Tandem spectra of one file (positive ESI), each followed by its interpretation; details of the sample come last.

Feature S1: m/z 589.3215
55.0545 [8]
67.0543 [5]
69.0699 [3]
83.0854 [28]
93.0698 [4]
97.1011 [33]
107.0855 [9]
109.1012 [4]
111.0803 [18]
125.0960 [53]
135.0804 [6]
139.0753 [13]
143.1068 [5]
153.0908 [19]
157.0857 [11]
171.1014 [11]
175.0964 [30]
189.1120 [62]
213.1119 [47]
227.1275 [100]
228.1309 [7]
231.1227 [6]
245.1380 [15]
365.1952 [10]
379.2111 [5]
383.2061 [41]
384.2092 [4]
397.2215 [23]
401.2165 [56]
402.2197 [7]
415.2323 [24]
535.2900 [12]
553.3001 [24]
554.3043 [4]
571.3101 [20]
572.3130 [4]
The ion is C29H49O12+. tR 5.6 min.
Fragment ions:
m/z 55.0545 C4H7+
m/z 67.0543 C5H7+
m/z 83.0854 C6H11+
m/z 93.0698 C7H9+
m/z 97.1011 C7H13+
m/z 107.0855 C8H11+
m/z 111.0803 C7H11O+
m/z 125.0960 C8H13O+
m/z 135.0804 C9H11O+
m/z 139.0753 C8H11O2+
m/z 143.1068 C8H15O2+
m/z 153.0908 C9H13O2+
m/z 157.0857 C8H13O3+
m/z 171.1014 C9H15O3+
m/z 175.0964 C8H15O4+
m/z 189.1120 C9H17O4+
m/z 213.1119 C11H17O4+
m/z 227.1275 C12H19O4+
m/z 231.1227 C11H19O5+
m/z 245.1380 C12H21O5+
m/z 365.1952 C20H29O6+
m/z 379.2111 C21H31O6+
m/z 383.2061 C20H31O7+
m/z 397.2215 C21H33O7+
m/z 401.2165 C20H33O8+
m/z 415.2323 C21H35O8+
m/z 535.2900 C29H43O9+
m/z 553.3001 C29H45O10+
m/z 571.3101 C29H47O11+

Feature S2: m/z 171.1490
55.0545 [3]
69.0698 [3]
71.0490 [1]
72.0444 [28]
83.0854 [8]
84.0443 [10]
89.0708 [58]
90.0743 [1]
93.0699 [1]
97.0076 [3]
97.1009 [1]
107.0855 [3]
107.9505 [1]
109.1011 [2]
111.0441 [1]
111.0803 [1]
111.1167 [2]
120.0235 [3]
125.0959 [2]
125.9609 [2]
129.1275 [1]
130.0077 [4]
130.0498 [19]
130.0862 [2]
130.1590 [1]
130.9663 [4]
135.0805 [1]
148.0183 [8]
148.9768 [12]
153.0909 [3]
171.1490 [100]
Likely formula C9H18N2O ([M+H]+, ion C9H19N2O+). tR 5.6 min.
Structure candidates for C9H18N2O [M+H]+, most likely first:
0.14 3-Cyclohexyl-1,1-dimethylurea, CN(C)C(=O)NC1CCCCC1
0.86 other
Fragment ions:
m/z 55.0545 C4H7+
m/z 69.0698 C5H9+
m/z 72.0444 C3H6NO+
m/z 83.0854 C6H11+
m/z 84.0443 C4H6NO+
m/z 89.0708 C3H9N2O+
m/z 107.0855 C8H11+
m/z 125.0959 C8H13O+
m/z 171.1490 precursor

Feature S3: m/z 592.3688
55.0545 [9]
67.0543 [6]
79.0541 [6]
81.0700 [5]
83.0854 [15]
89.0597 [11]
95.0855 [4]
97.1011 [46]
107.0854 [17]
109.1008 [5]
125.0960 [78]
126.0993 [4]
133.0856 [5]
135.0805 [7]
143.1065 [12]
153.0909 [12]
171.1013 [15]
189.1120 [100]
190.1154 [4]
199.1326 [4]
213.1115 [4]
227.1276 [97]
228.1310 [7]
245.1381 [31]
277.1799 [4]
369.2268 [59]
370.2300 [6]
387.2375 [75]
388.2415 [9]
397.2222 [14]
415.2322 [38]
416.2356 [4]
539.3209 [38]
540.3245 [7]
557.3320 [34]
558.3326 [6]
Likely formula C29H50O11 ([M+NH4]+, ion C29H54NO11+). tR 5.7 min.
Fragment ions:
m/z 55.0545 C4H7+
m/z 67.0543 C5H7+
m/z 79.0541 C6H7+
m/z 81.0700 C6H9+
m/z 83.0854 C6H11+
m/z 89.0597 C4H9O2+
m/z 97.1011 C7H13+
m/z 107.0854 C8H11+
m/z 109.1008 C8H13+
m/z 125.0960 C8H13O+
m/z 133.0856 C6H13O3+
m/z 135.0805 C9H11O+
m/z 143.1065 C8H15O2+
m/z 153.0909 C9H13O2+
m/z 171.1013 C9H15O3+
m/z 189.1120 C9H17O4+
m/z 227.1276 C12H19O4+
m/z 245.1381 C12H21O5+
m/z 369.2268 C20H33O6+
m/z 387.2375 C20H35O7+
m/z 415.2322 C21H35O8+
m/z 539.3209 C29H47O9+
m/z 557.3320 C29H49O10+

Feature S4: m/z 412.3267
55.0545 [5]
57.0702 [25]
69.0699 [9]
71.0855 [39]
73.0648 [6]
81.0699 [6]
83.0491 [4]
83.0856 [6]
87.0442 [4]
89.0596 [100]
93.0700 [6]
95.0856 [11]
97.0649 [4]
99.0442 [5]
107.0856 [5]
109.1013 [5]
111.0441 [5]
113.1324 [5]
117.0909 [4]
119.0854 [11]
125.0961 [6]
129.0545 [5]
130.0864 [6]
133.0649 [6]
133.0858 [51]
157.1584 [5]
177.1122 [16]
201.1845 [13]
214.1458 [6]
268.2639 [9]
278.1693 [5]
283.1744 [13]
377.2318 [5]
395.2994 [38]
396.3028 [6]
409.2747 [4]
Likely formula C20H42O7 ([M+NH4]+, ion C20H46NO7+). tR 5.7 min.
Structure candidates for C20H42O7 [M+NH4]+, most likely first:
0.38 CCCCCCCCOCCOCCOCCOCCOCCOCCO
0.04 CCCCC(CC)COCCOCCOCCOCCOCCOCCO
0.58 other
Fragment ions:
m/z 55.0545 C4H7+
m/z 57.0702 C4H9+
m/z 69.0699 C5H9+
m/z 71.0855 C5H11+
m/z 73.0648 C4H9O+
m/z 81.0699 C6H9+
m/z 83.0491 C5H7O+
m/z 83.0856 C6H11+
m/z 87.0442 C4H7O2+
m/z 89.0596 C4H9O2+
m/z 93.0700 C7H9+
m/z 95.0856 C7H11+
m/z 97.0649 C6H9O+
m/z 99.0442 C5H7O2+
m/z 107.0856 C8H11+
m/z 109.1013 C8H13+
m/z 111.0441 C6H7O2+
m/z 113.1324 C8H17+
m/z 117.0909 C6H13O2+
m/z 119.0854 C9H11+
m/z 125.0961 C8H13O+
m/z 129.0545 C6H9O3+
m/z 133.0649 C9H9O+
m/z 133.0858 C6H13O3+
m/z 157.1584 C10H21O+
m/z 177.1122 C8H17O4+
m/z 201.1845 C12H25O2+
m/z 268.2639 C17H34NO+
m/z 283.1744 C12H27O7+
m/z 395.2994 C20H43O7+

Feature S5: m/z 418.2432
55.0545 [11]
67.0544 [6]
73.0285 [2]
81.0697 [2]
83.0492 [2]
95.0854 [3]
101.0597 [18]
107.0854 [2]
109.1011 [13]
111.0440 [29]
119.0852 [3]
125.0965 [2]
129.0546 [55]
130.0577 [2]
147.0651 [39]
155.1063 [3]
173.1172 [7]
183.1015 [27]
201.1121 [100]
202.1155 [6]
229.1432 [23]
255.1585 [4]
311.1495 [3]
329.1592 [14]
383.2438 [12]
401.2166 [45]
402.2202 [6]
The ion is C20H36NO8+. tR 5.6 min.
Fragment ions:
m/z 55.0545 C4H7+
m/z 67.0544 C5H7+
m/z 101.0597 C5H9O2+
m/z 109.1011 C8H13+
m/z 111.0440 C6H7O2+
m/z 129.0546 C6H9O3+
m/z 147.0651 C6H11O4+
m/z 173.1172 C9H17O3+
m/z 183.1015 C10H15O3+
m/z 201.1121 C10H17O4+
m/z 229.1432 C12H21O4+
m/z 255.1585 C14H23O4+
m/z 329.1592 C16H25O7+
m/z 401.2166 C20H33O8+

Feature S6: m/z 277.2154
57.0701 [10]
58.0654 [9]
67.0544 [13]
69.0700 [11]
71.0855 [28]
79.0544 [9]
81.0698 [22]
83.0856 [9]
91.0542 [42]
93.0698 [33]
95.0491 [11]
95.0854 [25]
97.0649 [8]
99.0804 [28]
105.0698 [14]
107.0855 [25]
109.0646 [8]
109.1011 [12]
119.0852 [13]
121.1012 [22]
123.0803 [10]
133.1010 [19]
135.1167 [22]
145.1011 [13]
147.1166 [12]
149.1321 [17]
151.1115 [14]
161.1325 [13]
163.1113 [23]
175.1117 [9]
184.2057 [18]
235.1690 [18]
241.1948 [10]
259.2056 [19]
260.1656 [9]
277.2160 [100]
The ion is C18H29O2+. tR 5.6 min.
Fragment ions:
m/z 57.0701 C4H9+
m/z 67.0544 C5H7+
m/z 69.0700 C5H9+
m/z 71.0855 C5H11+
m/z 79.0544 C6H7+
m/z 81.0698 C6H9+
m/z 83.0856 C6H11+
m/z 91.0542 C7H7+
m/z 93.0698 C7H9+
m/z 95.0491 C6H7O+
m/z 95.0854 C7H11+
m/z 97.0649 C6H9O+
m/z 99.0804 C6H11O+
m/z 105.0698 C8H9+
m/z 107.0855 C8H11+
m/z 109.0646 C7H9O+
m/z 109.1011 C8H13+
m/z 119.0852 C9H11+
m/z 121.1012 C9H13+
m/z 123.0803 C8H11O+
m/z 133.1010 C10H13+
m/z 135.1167 C10H15+
m/z 145.1011 C11H13+
m/z 147.1166 C11H15+
m/z 149.1321 C11H17+
m/z 151.1115 C10H15O+
m/z 161.1325 C12H17+
m/z 163.1113 C11H15O+
m/z 175.1117 C12H15O+
m/z 235.1690 C15H23O2+
m/z 241.1948 C18H25+
m/z 259.2056 C18H27O+
m/z 277.2160 precursor

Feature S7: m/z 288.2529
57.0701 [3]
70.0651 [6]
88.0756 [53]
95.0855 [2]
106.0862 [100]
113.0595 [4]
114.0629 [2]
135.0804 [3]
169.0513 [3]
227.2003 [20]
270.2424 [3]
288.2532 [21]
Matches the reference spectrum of Lauryl diethanolamide. Formula C16H33NO3, ion [M+H]+, structure CCCCCCCCCCCC(=O)N(CCO)CCO. Branching and double-bond position are not determined by this spectrum. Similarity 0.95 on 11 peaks. tR 5.8 min.
Fragment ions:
m/z 57.0701 C4H9+
m/z 70.0651 C4H8N+
m/z 88.0756 C4H10NO+
m/z 95.0855 C7H11+
m/z 106.0862 C4H12NO2+
m/z 227.2003 C14H27O2+
m/z 270.2424 C16H32NO2+
m/z 288.2532 precursor

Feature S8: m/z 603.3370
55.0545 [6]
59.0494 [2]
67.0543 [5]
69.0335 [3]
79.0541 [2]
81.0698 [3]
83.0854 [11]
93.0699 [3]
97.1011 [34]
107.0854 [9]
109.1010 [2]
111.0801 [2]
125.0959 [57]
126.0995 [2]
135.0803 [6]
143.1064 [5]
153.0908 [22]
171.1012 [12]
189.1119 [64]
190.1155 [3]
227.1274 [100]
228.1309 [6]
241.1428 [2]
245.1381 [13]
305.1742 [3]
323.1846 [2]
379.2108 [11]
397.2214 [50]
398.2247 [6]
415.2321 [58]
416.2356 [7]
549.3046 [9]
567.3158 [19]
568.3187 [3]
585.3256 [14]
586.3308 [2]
The ion is C30H51O12+. tR 5.8 min.
Fragment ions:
m/z 55.0545 C4H7+
m/z 67.0543 C5H7+
m/z 83.0854 C6H11+
m/z 97.1011 C7H13+
m/z 107.0854 C8H11+
m/z 125.0959 C8H13O+
m/z 135.0803 C9H11O+
m/z 143.1064 C8H15O2+
m/z 153.0908 C9H13O2+
m/z 171.1012 C9H15O3+
m/z 189.1119 C9H17O4+
m/z 227.1274 C12H19O4+
m/z 245.1381 C12H21O5+
m/z 379.2108 C21H31O6+
m/z 397.2214 C21H33O7+
m/z 415.2321 C21H35O8+
m/z 549.3046 C30H45O9+
m/z 567.3158 C30H47O10+
m/z 585.3256 C30H49O11+

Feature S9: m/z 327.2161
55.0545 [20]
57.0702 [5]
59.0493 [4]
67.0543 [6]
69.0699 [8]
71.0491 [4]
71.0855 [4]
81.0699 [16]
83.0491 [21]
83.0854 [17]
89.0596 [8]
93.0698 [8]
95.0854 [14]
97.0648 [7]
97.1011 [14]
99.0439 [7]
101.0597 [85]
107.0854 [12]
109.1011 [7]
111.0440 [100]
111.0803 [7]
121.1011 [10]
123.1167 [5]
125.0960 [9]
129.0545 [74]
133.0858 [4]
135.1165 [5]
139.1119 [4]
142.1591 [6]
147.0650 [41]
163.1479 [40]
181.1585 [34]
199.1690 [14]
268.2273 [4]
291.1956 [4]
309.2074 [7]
Level 3: related to the [M+H-H2O]+ ion of 3-hydroxylauroyl glutamic acid, CCCCCCCCCC(O)CC(=O)NC(CCC(=O)O)C(=O)O, with +CH -N (-0.9952 Da). That gives C18H31O5+. The link is tentative. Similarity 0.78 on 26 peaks. tR 5.7 min.
Fragment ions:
m/z 55.0545 C4H7+
m/z 57.0702 C4H9+
m/z 59.0493 C3H7O+
m/z 67.0543 C5H7+
m/z 69.0699 C5H9+
m/z 71.0855 C5H11+
m/z 81.0699 C6H9+
m/z 83.0491 C5H7O+
m/z 83.0854 C6H11+
m/z 93.0698 C7H9+
m/z 95.0854 C7H11+
m/z 97.0648 C6H9O+
m/z 97.1011 C7H13+
m/z 101.0597 C5H9O2+
m/z 107.0854 C8H11+
m/z 109.1011 C8H13+
m/z 111.0803 C7H11O+
m/z 121.1011 C9H13+
m/z 123.1167 C9H15+
m/z 129.0545 C6H9O3+
m/z 135.1165 C10H15+
m/z 147.0650 C6H11O4+
m/z 163.1479 C12H19+
m/z 181.1585 C12H21O+

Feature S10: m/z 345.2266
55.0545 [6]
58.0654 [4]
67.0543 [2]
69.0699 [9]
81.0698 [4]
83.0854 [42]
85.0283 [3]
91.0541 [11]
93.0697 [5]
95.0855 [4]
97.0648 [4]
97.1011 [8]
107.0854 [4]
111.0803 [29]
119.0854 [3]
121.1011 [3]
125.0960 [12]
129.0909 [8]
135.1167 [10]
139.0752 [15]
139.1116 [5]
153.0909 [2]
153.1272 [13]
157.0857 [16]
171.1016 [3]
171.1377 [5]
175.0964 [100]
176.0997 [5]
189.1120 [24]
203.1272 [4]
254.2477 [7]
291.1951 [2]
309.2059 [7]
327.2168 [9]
Likely formula C18H32O6 ([M+H]+, ion C18H33O6+). tR 5.6 min.
Structure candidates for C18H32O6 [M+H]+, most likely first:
0.10 O=C(O)CCCCCCCCCOC(=O)CCCCCCC(=O)O (in silico)
0.90 other
Fragment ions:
m/z 55.0545 C4H7+
m/z 69.0699 C5H9+
m/z 83.0854 C6H11+
m/z 91.0541 C7H7+
m/z 93.0697 C7H9+
m/z 97.1011 C7H13+
m/z 107.0854 C8H11+
m/z 111.0803 C7H11O+
m/z 125.0960 C8H13O+
m/z 129.0909 C7H13O2+
m/z 135.1167 C10H15+
m/z 139.0752 C8H11O2+
m/z 139.1116 C9H15O+
m/z 153.1272 C10H17O+
m/z 157.0857 C8H13O3+
m/z 171.1377 C10H19O2+
m/z 175.0964 C8H15O4+
m/z 189.1120 C9H17O4+
m/z 309.2059 C18H29O4+
m/z 327.2168 C18H31O5+

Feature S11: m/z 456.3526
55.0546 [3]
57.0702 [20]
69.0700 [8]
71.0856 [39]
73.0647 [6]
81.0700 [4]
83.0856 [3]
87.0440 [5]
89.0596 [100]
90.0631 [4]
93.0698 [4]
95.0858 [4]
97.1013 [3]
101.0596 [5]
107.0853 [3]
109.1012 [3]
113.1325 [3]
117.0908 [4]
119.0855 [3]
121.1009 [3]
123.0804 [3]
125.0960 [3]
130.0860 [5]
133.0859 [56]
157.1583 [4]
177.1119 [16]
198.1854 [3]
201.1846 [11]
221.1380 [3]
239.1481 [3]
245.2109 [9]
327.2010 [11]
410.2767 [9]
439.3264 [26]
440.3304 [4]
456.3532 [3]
Likely formula C22H46O8 ([M+NH4]+, ion C22H50NO8+). Class: Organooxygen compounds. tR 5.8 min.
Structure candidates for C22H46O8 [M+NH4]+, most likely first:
0.47 CCCCCCCCOCCOCCOCCOCCOCCOCCOCCO
0.09 CCCCC(CC)COCCOCCOCCOCCOCCOCCOCCO
0.44 other
Fragment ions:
m/z 57.0702 C4H9+
m/z 69.0700 C5H9+
m/z 71.0856 C5H11+
m/z 73.0647 C4H9O+
m/z 87.0440 C4H7O2+
m/z 89.0596 C4H9O2+
m/z 93.0698 C7H9+
m/z 95.0858 C7H11+
m/z 101.0596 C5H9O2+
m/z 117.0908 C6H13O2+
m/z 133.0859 C6H13O3+
m/z 157.1583 C10H21O+
m/z 177.1119 C8H17O4+
m/z 201.1846 C12H25O2+
m/z 245.2109 C14H29O3+
m/z 327.2010 C14H31O8+
m/z 439.3264 C22H47O8+
m/z 456.3532 precursor

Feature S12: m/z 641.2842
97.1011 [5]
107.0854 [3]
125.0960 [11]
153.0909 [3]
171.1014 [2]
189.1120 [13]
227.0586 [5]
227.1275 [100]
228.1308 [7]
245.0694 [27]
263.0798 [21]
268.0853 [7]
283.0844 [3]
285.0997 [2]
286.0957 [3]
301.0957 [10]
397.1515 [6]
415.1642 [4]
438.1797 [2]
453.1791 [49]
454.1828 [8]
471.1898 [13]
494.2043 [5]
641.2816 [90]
No annotation. tR 5.8 min.

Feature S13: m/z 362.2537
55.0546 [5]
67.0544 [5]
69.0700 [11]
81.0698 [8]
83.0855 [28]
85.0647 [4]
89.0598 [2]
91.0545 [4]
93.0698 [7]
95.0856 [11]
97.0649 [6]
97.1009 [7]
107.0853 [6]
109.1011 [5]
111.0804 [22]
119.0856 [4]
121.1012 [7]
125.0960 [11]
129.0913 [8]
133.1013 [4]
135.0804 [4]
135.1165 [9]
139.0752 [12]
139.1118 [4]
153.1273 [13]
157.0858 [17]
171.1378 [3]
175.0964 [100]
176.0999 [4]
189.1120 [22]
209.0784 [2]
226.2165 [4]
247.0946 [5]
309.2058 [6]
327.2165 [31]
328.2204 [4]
Likely formula C18H32O6 ([M+NH4]+, ion C18H36NO6+). tR 5.6 min.
Fragment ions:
m/z 55.0546 C4H7+
m/z 67.0544 C5H7+
m/z 69.0700 C5H9+
m/z 81.0698 C6H9+
m/z 83.0855 C6H11+
m/z 85.0647 C5H9O+
m/z 93.0698 C7H9+
m/z 95.0856 C7H11+
m/z 97.0649 C6H9O+
m/z 97.1009 C7H13+
m/z 107.0853 C8H11+
m/z 109.1011 C8H13+
m/z 111.0804 C7H11O+
m/z 119.0856 C9H11+
m/z 121.1012 C9H13+
m/z 125.0960 C8H13O+
m/z 129.0913 C7H13O2+
m/z 133.1013 C10H13+
m/z 135.1165 C10H15+
m/z 139.0752 C8H11O2+
m/z 153.1273 C10H17O+
m/z 157.0858 C8H13O3+
m/z 175.0964 C8H15O4+
m/z 189.1120 C9H17O4+
m/z 309.2058 C18H29O4+
m/z 327.2165 C18H31O5+

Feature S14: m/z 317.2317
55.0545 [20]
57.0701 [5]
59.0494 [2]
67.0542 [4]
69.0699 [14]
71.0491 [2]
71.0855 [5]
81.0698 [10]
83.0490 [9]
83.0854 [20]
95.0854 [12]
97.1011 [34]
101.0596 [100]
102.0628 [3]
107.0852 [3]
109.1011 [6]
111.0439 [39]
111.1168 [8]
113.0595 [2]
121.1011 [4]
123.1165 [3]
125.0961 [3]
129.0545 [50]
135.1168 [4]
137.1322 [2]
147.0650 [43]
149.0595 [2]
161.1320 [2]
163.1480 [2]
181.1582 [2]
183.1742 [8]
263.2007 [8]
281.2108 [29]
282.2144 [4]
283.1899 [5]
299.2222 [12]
Likely formula C17H32O5 ([M+H]+, ion C17H33O5+). tR 5.5 min.
Fragment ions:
m/z 55.0545 C4H7+
m/z 57.0701 C4H9+
m/z 69.0699 C5H9+
m/z 71.0855 C5H11+
m/z 81.0698 C6H9+
m/z 83.0490 C5H7O+
m/z 83.0854 C6H11+
m/z 95.0854 C7H11+
m/z 97.1011 C7H13+
m/z 101.0596 C5H9O2+
m/z 109.1011 C8H13+
m/z 111.0439 C6H7O2+
m/z 111.1168 C8H15+
m/z 121.1011 C9H13+
m/z 129.0545 C6H9O3+
m/z 147.0650 C6H11O4+
m/z 183.1742 C12H23O+
m/z 263.2007 C17H27O2+
m/z 281.2108 C17H29O3+
m/z 283.1899 C16H27O4+
m/z 299.2222 C17H31O4+

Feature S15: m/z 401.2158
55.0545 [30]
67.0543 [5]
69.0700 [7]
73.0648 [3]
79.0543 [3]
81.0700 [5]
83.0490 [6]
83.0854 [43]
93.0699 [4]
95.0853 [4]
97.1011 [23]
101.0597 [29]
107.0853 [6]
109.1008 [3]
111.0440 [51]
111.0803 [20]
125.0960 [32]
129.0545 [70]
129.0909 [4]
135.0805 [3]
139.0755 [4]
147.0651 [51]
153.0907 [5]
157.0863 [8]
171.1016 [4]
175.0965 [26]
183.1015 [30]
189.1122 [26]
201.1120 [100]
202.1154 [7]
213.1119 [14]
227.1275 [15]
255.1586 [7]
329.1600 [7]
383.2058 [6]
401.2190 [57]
The ion is C20H33O8+. tR 5.6 min.
Fragment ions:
m/z 55.0545 C4H7+
m/z 67.0543 C5H7+
m/z 69.0700 C5H9+
m/z 81.0700 C6H9+
m/z 83.0490 C5H7O+
m/z 83.0854 C6H11+
m/z 93.0699 C7H9+
m/z 97.1011 C7H13+
m/z 101.0597 C5H9O2+
m/z 107.0853 C8H11+
m/z 111.0440 C6H7O2+
m/z 111.0803 C7H11O+
m/z 125.0960 C8H13O+
m/z 129.0545 C6H9O3+
m/z 129.0909 C7H13O2+
m/z 139.0755 C8H11O2+
m/z 147.0651 C6H11O4+
m/z 153.0907 C9H13O2+
m/z 157.0863 C8H13O3+
m/z 175.0965 C8H15O4+
m/z 183.1015 C10H15O3+
m/z 189.1122 C9H17O4+
m/z 201.1120 C10H17O4+
m/z 213.1119 C11H17O4+
m/z 227.1275 C12H19O4+
m/z 255.1586 C14H23O4+
m/z 329.1600 C16H25O7+
m/z 383.2058 C20H31O7+
m/z 401.2190 precursor

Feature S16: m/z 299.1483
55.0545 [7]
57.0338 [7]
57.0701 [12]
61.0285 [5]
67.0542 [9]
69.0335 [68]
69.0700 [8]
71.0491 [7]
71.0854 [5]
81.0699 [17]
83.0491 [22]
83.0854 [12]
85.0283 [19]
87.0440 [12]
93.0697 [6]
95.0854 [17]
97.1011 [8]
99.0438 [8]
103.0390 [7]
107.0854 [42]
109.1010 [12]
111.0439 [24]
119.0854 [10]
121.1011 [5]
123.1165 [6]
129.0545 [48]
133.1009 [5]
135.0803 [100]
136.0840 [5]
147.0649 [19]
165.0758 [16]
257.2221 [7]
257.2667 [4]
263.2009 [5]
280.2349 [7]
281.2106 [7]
Likely formula C15H22O6 ([M+H]+, ion C15H23O6+). tR 5.8 min.
Structure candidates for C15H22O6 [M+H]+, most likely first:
0.14 Cc1ccc(C2OCC(O)C(C(O)C(O)CO)O2)cc1C
0.11 Cc1ccc(C2OC(CO)C(O)C(C(O)CO)O2)cc1C
0.05 Cc1ccc(C2OCC(O)C(C(O)C(O)CO)O2)c(C)c1
0.70 other
Fragment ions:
m/z 55.0545 C4H7+
m/z 57.0338 C3H5O+
m/z 57.0701 C4H9+
m/z 61.0285 C2H5O2+
m/z 67.0542 C5H7+
m/z 69.0335 C4H5O+
m/z 69.0700 C5H9+
m/z 71.0491 C4H7O+
m/z 71.0854 C5H11+
m/z 81.0699 C6H9+
m/z 83.0491 C5H7O+
m/z 83.0854 C6H11+
m/z 85.0283 C4H5O2+
m/z 87.0440 C4H7O2+
m/z 93.0697 C7H9+
m/z 95.0854 C7H11+
m/z 97.1011 C7H13+
m/z 99.0438 C5H7O2+
m/z 103.0390 C4H7O3+
m/z 107.0854 C8H11+
m/z 109.1010 C8H13+
m/z 111.0439 C6H7O2+
m/z 119.0854 C9H11+
m/z 121.1011 C9H13+
m/z 123.1165 C9H15+
m/z 129.0545 C6H9O3+
m/z 133.1009 C10H13+
m/z 135.0803 C9H11O+
m/z 147.0649 C6H11O4+
m/z 165.0758 C6H13O5+

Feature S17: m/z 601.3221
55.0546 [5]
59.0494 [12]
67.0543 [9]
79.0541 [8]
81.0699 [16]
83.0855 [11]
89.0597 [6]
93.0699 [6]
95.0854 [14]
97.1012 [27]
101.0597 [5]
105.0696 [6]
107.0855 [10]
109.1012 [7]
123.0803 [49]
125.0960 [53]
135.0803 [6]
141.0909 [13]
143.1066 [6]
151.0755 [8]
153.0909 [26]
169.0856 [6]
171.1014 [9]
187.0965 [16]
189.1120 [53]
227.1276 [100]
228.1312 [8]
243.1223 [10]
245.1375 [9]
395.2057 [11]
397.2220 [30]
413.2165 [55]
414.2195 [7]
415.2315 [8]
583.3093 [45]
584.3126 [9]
Likely formula C30H48O12 ([M+H]+, ion C30H49O12+). tR 5.6 min.
Fragment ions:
m/z 55.0546 C4H7+
m/z 59.0494 C3H7O+
m/z 67.0543 C5H7+
m/z 79.0541 C6H7+
m/z 81.0699 C6H9+
m/z 83.0855 C6H11+
m/z 89.0597 C4H9O2+
m/z 93.0699 C7H9+
m/z 95.0854 C7H11+
m/z 97.1012 C7H13+
m/z 101.0597 C5H9O2+
m/z 105.0696 C8H9+
m/z 107.0855 C8H11+
m/z 109.1012 C8H13+
m/z 123.0803 C8H11O+
m/z 125.0960 C8H13O+
m/z 135.0803 C9H11O+
m/z 141.0909 C8H13O2+
m/z 143.1066 C8H15O2+
m/z 151.0755 C9H11O2+
m/z 153.0909 C9H13O2+
m/z 169.0856 C9H13O3+
m/z 171.1014 C9H15O3+
m/z 187.0965 C9H15O4+
m/z 189.1120 C9H17O4+
m/z 227.1276 C12H19O4+
m/z 243.1223 C12H19O5+
m/z 245.1375 C12H21O5+
m/z 395.2057 C21H31O7+
m/z 397.2220 C21H33O7+
m/z 413.2165 C21H33O8+
m/z 415.2315 C21H35O8+
m/z 583.3093 C30H47O11+

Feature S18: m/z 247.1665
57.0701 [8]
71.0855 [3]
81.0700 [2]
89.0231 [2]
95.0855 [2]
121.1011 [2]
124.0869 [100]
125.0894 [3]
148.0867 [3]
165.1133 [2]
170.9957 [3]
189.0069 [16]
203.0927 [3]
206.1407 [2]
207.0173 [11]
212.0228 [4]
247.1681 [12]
The ion is C12H19N6+. This ion alone may not settle the call. tR 5.5 min.
Fragment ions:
m/z 57.0701 C4H9+
m/z 124.0869 C6H10N3+
m/z 247.1681 precursor

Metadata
Acquired on: Q Exactive
Method: C18 positive ESI Q Exactive Plus
Run type: pooled QC
Title: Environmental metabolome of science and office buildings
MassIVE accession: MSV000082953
